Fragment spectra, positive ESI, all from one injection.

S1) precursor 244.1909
> 81.0701;9 "C6H9+"
> 83.0857;10 "C6H11+"
> 97.1013;9 "C7H13+"
> 107.0857;8 "C8H11+"
> 121.1015;8 "C9H13+"
> 163.1483;13 "C12H19+ loss of CH7NO3"
> 180.1749;33 "C12H22N+ loss of CH2O2 + H2O"
> 208.1701;11 "C13H22NO+ loss of 2 H2O"
> 226.1803;100 "C13H24NO2+ loss of H2O"
> 227.1842;13
Assignment: C13H26NO3+; most likely C13H25NO3 as [M+H]+. No structure assigned. Likely class: Fatty Acyls. (p = 0.96). RT 8.3 min.
Possible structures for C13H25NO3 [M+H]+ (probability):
- 13-amino-13-oxotridecanoic acid, NC(=O)CCCCCCCCCCCC(=O)O (in silico) 21%
- something else 79%

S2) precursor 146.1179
> 55.0547;23 "C4H7+ loss of C3H9NO2"
> 83.0495;21 "C5H7O+ loss of C2H9NO"
> 97.0079;19
> 100.0759;23 "C5H10NO+ loss of C2H6O"
> 100.1122;100 "C6H14N+ loss of CH2O2"
> 101.0599;58 "C5H9O2+ loss of C2H7N"
> 118.9679;22
> 128.1073;26 "C7H14NO+ loss of H2O"
> 130.0086;19
> 146.1179;74 "C7H16NO2+ precursor"
Assignment: Composition C7H16NO2+; not identified further. (p = 0.97). RT 9.9 min.

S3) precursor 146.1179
> 55.0548;22 "C4H7+ loss of C3H9NO2"
> 72.0812;21 "C4H10N+ loss of C3H6O2"
> 100.0759;30 "C5H10NO+ loss of C2H6O"
> 100.1122;60 "C6H14N+ loss of CH2O2"
> 101.0599;65 "C5H9O2+ loss of C2H7N"
> 118.9678;21
> 123.9647;30
> 128.0196;18
> 128.1074;22 "C7H14NO+ loss of H2O"
> 146.1180;100 "C7H16NO2+ precursor"
Assignment: Composition C7H16NO2+; not identified further. (p = 0.99). RT 9.0 min.

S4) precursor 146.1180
> 55.0548;22 "C4H7+ loss of C3H9NO2"
> 72.0812;25 "C4H10N+ loss of C3H6O2"
> 97.0078;22
> 100.0758;27 "C5H10NO+ loss of C2H6O"
> 100.1122;83 "C6H14N+ loss of CH2O2"
> 101.0599;74 "C5H9O2+ loss of C2H7N"
> 118.0653;27
> 118.9677;28
> 128.0196;25
> 146.1180;100 "C7H16NO2+ precursor"
Assignment: Composition C7H16NO2+; not identified further. (p = 0.99). RT 9.2 min.

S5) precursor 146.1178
> 55.0548;28 "C4H7+ loss of C3H9NO2"
> 72.0811;26 "C4H10N+ loss of C3H6O2"
> 83.0493;21 "C5H7O+ loss of C2H9NO"
> 97.0078;18
> 100.0757;33 "C5H10NO+ loss of C2H6O"
> 100.1122;93 "C6H14N+ loss of CH2O2"
> 101.0599;51 "C5H9O2+ loss of C2H7N"
> 123.9649;23
> 130.0083;16
> 146.1179;100 "C7H16NO2+ precursor"
Assignment: Composition C7H16NO2+; not identified further. (p = 0.99). RT 9.8 min.

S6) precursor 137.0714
> 55.9349;17
> 91.0544;21
> 95.0605;38 "C5H7N2+ loss of C2H2O"
> 96.0445;16 "C5H6NO+ loss of C2H3N"
> 110.0602;19 "C6H8NO+ loss of HCN"
> 111.0555;18 "C5H7N2O+ loss of C2H2"
> 120.0447;8 "C7H6NO+ loss of NH3"
> 121.0649;9
> 128.9511;33
> 137.0714;100 "C7H9N2O+ precursor"
Assignment: Composition C7H9N2O+; not identified further. (p = 0.91). RT 9.5 min.

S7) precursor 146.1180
> 55.0548;24 "C4H7+ loss of C3H9NO2"
> 72.0812;23 "C4H10N+ loss of C3H6O2"
> 84.0810;21 "C5H10N+ loss of C2H6O2"
> 100.0758;21 "C5H10NO+ loss of C2H6O"
> 100.1122;100 "C6H14N+ loss of CH2O2"
> 101.0600;65 "C5H9O2+ loss of C2H7N"
> 118.0653;21
> 123.9648;26
> 128.1073;24 "C7H14NO+ loss of H2O"
> 146.1180;99 "C7H16NO2+ precursor"
Assignment: Composition C7H16NO2+; not identified further. (p = 0.99). RT 9.6 min.

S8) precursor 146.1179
> 72.0811;23 "C4H10N+ loss of C3H6O2"
> 97.0077;24
> 100.0758;31 "C5H10NO+ loss of C2H6O"
> 100.1121;86 "C6H14N+ loss of CH2O2"
> 101.0599;87 "C5H9O2+ loss of C2H7N"
> 118.9677;22
> 123.9647;34
> 128.0197;24
> 128.1073;22 "C7H14NO+ loss of H2O"
> 146.1178;100 "C7H16NO2+ precursor"
Assignment: Composition C7H16NO2+; not identified further. (p = 0.99). RT 9.4 min.

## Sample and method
Species: Homo sapiens
Acquired on: Q Exactive
Preparation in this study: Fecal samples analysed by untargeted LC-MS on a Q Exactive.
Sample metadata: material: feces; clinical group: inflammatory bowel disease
Data set: IBD Stool Samples Metabolomics
Keywords: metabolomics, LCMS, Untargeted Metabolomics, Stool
